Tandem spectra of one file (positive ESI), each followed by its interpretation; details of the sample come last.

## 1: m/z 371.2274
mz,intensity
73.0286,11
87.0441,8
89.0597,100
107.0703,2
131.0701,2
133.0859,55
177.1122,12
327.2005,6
The ion is C16H35O9+. Eluted at 0.1 min.
Annotated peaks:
- 327.2005: C14H31O8+
- 177.1122: C8H17O4+
- 89.0597: C4H9O2+
- 87.0441: C4H7O2+
- 73.0286: C3H5O2+

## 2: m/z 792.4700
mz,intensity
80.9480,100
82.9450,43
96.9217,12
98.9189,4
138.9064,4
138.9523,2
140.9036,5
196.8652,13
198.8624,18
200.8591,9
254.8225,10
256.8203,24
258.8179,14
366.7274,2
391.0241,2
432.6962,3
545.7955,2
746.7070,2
No confident match or formula. Eluted at 0.3 min.

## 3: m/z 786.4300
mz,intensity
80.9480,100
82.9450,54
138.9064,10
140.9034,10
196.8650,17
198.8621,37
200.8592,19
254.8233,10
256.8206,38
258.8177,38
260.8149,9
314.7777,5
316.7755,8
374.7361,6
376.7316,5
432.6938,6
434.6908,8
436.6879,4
Unassigned. Eluted at 0.3 min.

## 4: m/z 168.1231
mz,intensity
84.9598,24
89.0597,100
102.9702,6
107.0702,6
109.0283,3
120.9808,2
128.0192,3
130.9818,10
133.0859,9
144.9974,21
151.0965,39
Ion C6H18NO4+, likely [M+NH4]+ of C6H14O4; structure open. Likely class: Organooxygen compounds. Eluted at 0.4 min.
Ranked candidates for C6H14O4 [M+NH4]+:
- Triethylene glycol, OCCOCCOCCO 0.55
- not listed 0.45
Annotated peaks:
- 151.0965: C6H15O4+
- 107.0702: C4H11O3+
- 89.0597: C4H9O2+

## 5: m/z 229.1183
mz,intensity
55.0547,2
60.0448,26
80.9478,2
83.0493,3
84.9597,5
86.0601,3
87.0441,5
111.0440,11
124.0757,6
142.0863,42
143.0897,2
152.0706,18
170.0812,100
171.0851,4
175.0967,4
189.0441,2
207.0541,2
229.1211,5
Ion formula probably C10H17N2O4+. Eluted at 0.4 min.
Annotated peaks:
- 229.1211: C10H17N2O4+ (precursor)
- 170.0812: C8H12NO3+
- 152.0706: C8H10NO2+
- 142.0863: C7H12NO2+
- 124.0757: C7H10NO+
- 111.0440: C6H7O2+
- 87.0441: C4H7O2+
- 60.0448: C2H6NO+

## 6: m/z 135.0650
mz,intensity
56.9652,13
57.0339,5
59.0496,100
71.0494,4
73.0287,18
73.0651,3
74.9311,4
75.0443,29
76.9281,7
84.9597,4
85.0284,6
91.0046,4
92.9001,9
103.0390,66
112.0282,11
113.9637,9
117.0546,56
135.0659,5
Ion C5H11O4+, likely [M+H]+ of C5H10O4; structure open. Eluted at 0.5 min.
Annotated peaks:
- 135.0659: C5H11O4+ (precursor)
- 117.0546: C5H9O3+
- 103.0390: C4H7O3+
- 85.0284: C4H5O2+
- 75.0443: C3H7O2+
- 73.0287: C3H5O2+
- 71.0494: C4H7O+
- 59.0496: C3H7O+
- 57.0339: C3H5O+

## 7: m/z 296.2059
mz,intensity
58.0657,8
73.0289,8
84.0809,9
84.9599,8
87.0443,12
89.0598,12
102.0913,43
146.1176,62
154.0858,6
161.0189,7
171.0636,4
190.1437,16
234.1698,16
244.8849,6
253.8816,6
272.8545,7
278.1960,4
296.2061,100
Ion C13H30NO6+, likely [M+H]+ of C13H29NO6; structure open. Likely class: Organooxygen compounds. Eluted at 0.5 min.
Ranked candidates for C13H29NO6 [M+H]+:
- CN(CCOCCO)CCOCCOCCOCCO 0.40
- CN(CCO)CCOCCOCCOCCOCCO 0.04
- not listed 0.56
Annotated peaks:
- 296.2061: C13H30NO6+ (precursor)
- 278.1960: C13H28NO5+
- 234.1698: C11H24NO4+
- 190.1437: C9H20NO3+
- 154.0858: C8H12NO2+
- 146.1176: C7H16NO2+
- 102.0913: C5H12NO+
- 89.0598: C4H9O2+
- 87.0443: C4H7O2+
- 84.0809: C5H10N+
- 73.0289: C3H5O2+
- 58.0657: C3H8N+

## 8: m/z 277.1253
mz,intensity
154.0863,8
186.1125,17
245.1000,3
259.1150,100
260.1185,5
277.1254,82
Ion C10H22NaO7+, likely [M+Na]+ of C10H22O7; structure open. Eluted at 0.5 min.
Annotated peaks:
- 277.1254: C10H22NaO7+ (precursor)
- 259.1150: C10H20NaO6+

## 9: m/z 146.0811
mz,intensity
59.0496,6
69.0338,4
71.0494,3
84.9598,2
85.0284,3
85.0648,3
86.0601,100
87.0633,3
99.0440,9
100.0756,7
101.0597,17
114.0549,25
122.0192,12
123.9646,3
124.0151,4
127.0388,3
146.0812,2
Ion C6H12NO3+, likely [M+H]+ of C6H11NO3; structure open. Eluted at 0.6 min.
Annotated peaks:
- 146.0812: C6H12NO3+ (precursor)
- 114.0549: C5H8NO2+
- 101.0597: C5H9O2+
- 100.0756: C5H10NO+
- 99.0440: C5H7O2+
- 86.0601: C4H8NO+
- 59.0496: C3H7O+

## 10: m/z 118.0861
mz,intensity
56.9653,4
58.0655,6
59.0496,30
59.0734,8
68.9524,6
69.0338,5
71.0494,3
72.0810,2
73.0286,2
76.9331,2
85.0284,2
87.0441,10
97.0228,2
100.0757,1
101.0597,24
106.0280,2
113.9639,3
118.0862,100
The ion is C5H12NO2+. Eluted at 0.6 min.
Annotated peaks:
- 118.0862: C5H12NO2+ (precursor)
- 101.0597: C5H9O2+
- 87.0441: C4H7O2+
- 73.0286: C3H5O2+
- 71.0494: C4H7O+
- 69.0338: C4H5O+
- 59.0496: C3H7O+

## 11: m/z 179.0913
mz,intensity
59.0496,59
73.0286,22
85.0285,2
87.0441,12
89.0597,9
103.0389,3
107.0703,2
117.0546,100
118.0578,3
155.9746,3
Ion C7H15O5+, likely [M+H]+ of C7H14O5; structure open. Eluted at 0.7 min.
Ranked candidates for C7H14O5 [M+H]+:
- 2-(2-hydroxyethoxy)ethyl 2-methoxyacetate, COCC(=O)OCCOCCO 0.07
- methyl 2-[2-(2-hydroxyethoxy)ethoxy]acetate, COC(=O)COCCOCCO 0.06
- not listed 0.87
Annotated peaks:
- 117.0546: C5H9O3+
- 89.0597: C4H9O2+
- 87.0441: C4H7O2+
- 73.0286: C3H5O2+
- 59.0496: C3H7O+

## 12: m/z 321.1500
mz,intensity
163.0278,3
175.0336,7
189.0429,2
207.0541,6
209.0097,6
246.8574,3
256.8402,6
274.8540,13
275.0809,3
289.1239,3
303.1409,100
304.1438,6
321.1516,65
No confident match or formula. Eluted at 0.9 min.

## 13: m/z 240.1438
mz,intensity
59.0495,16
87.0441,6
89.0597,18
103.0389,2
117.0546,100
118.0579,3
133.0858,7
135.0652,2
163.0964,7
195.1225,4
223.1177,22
The ion is C9H22NO6+. Likely class: Carboxylic acids and derivatives. Eluted at 1.3 min.
Annotated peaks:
- 223.1177: C9H19O6+
- 163.0964: C7H15O4+
- 117.0546: C5H9O3+
- 89.0597: C4H9O2+
- 87.0441: C4H7O2+
- 59.0495: C3H7O+

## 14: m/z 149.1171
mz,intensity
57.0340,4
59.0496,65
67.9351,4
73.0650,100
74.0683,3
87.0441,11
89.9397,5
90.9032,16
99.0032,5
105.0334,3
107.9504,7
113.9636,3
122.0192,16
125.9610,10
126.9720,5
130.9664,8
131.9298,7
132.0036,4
Ion C7H17O3+, likely [M+H]+ of C7H16O3; structure open. Likely class: Organooxygen compounds. Eluted at 1.5 min.
Annotated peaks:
- 87.0441: C4H7O2+
- 73.0650: C4H9O+
- 59.0496: C3H7O+

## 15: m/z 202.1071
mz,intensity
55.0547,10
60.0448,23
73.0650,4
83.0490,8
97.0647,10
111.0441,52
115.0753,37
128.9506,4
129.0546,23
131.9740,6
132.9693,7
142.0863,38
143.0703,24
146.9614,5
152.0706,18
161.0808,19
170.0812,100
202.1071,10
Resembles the [M+H]+ spectrum of Methyl aminolevulinate (COC(=O)CCC(=O)CN, m/z 146.0812); the precursor differs by +C3H4O. Formula C9H15NO4, [M+H]+. The link is tentative. Eluted at 1.5 min.
Annotated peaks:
- 202.1071: C9H16NO4+ (precursor)
- 170.0812: C8H12NO3+
- 152.0706: C8H10NO2+
- 143.0703: C7H11O3+
- 142.0863: C7H12NO2+
- 129.0546: C6H9O3+
- 115.0753: C6H11O2+
- 111.0441: C6H7O2+
- 97.0647: C6H9O+
- 60.0448: C2H6NO+

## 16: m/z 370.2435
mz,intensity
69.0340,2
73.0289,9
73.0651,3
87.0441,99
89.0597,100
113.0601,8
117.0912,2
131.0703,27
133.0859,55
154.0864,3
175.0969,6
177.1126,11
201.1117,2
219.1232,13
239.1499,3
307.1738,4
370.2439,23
Ion C16H36NO8+, likely [M+NH4]+ of C16H32O8; structure open. Eluted at 1.6 min.
Annotated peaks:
- 370.2439: C16H36NO8+ (precursor)
- 177.1126: C8H17O4+
- 175.0969: C8H15O4+
- 131.0703: C6H11O3+
- 113.0601: C6H9O2+
- 89.0597: C4H9O2+
- 87.0441: C4H7O2+
- 73.0289: C3H5O2+

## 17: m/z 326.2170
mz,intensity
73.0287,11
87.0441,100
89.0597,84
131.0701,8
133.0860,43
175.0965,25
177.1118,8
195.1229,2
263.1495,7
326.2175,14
Ion C14H32NO7+, likely [M+NH4]+ of C14H28O7; structure open. Eluted at 1.6 min.
Ranked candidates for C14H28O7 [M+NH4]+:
- CCOCCOCCOCCOCCOCCOC(C)=O 0.13
- CCOC(COCCOCCOCCOC(C)=O)OCC (in silico) 0.04
- 21-Crown-7, C1COCCOCCOCCOCCOCCOCCO1 0.03
- not listed 0.80
Annotated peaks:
- 326.2175: C14H32NO7+ (precursor)
- 263.1495: C12H23O6+
- 177.1118: C8H17O4+
- 175.0965: C8H15O4+
- 131.0701: C6H11O3+
- 89.0597: C4H9O2+
- 87.0441: C4H7O2+
- 73.0287: C3H5O2+

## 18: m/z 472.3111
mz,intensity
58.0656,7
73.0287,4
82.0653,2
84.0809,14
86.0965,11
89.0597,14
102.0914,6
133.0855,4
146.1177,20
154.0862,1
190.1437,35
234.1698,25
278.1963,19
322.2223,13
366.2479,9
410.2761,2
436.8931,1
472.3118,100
Ion C21H46NO10+, likely [M+H]+ of C21H45NO10; structure open. Likely class: Organooxygen compounds. Eluted at 1.6 min.
Ranked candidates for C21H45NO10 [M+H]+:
- CN(CCOCCOCCO)CCOCCOCCOCCOCCOCCOCCO 0.08
- CN(CCOCCOCCOCCO)CCOCCOCCOCCOCCOCCO 0.07
- CN(CCOCCOCCOCCOCCO)CCOCCOCCOCCOCCO 0.07
- not listed 0.78
Annotated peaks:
- 472.3118: C21H46NO10+ (precursor)
- 410.2761: C19H40NO8+
- 366.2479: C17H36NO7+
- 322.2223: C15H32NO6+
- 278.1963: C13H28NO5+
- 234.1698: C11H24NO4+
- 190.1437: C9H20NO3+
- 154.0862: C8H12NO2+
- 146.1177: C7H16NO2+
- 102.0914: C5H12NO+
- 89.0597: C4H9O2+
- 86.0965: C5H12N+
- 84.0809: C5H10N+
- 82.0653: C5H8N+
- 73.0287: C3H5O2+
- 58.0656: C3H8N+

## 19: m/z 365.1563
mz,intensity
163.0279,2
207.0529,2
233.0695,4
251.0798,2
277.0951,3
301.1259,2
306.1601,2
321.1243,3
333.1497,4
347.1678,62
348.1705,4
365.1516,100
No confident match or formula. Eluted at 1.7 min.

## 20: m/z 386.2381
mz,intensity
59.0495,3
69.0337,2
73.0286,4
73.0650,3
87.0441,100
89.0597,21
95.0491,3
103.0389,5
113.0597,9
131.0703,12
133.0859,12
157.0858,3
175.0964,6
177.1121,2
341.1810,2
Ion C16H36NO9+, likely [M+NH4]+ of C16H32O9; structure open. Eluted at 1.7 min.
Ranked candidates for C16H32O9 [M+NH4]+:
- CC(=O)OCCOCCOCCOCCOCCOCCOCCO (in silico) 0.07
- COC(=O)CCOCCOCCOCCOCCOCCOCCO 0.03
- not listed 0.90
Annotated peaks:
- 175.0964: C8H15O4+
- 131.0703: C6H11O3+
- 113.0597: C6H9O2+
- 103.0389: C4H7O3+
- 89.0597: C4H9O2+
- 87.0441: C4H7O2+

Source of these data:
Source given for the study: environmental samples
Acquired on: Q Exactive
Preparation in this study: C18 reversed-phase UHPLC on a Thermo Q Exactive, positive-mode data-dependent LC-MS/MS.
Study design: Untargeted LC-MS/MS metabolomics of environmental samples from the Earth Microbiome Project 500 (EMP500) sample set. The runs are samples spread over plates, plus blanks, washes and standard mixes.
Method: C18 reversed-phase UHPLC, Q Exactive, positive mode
Data set: EMP 500 Metabolomics
MassIVE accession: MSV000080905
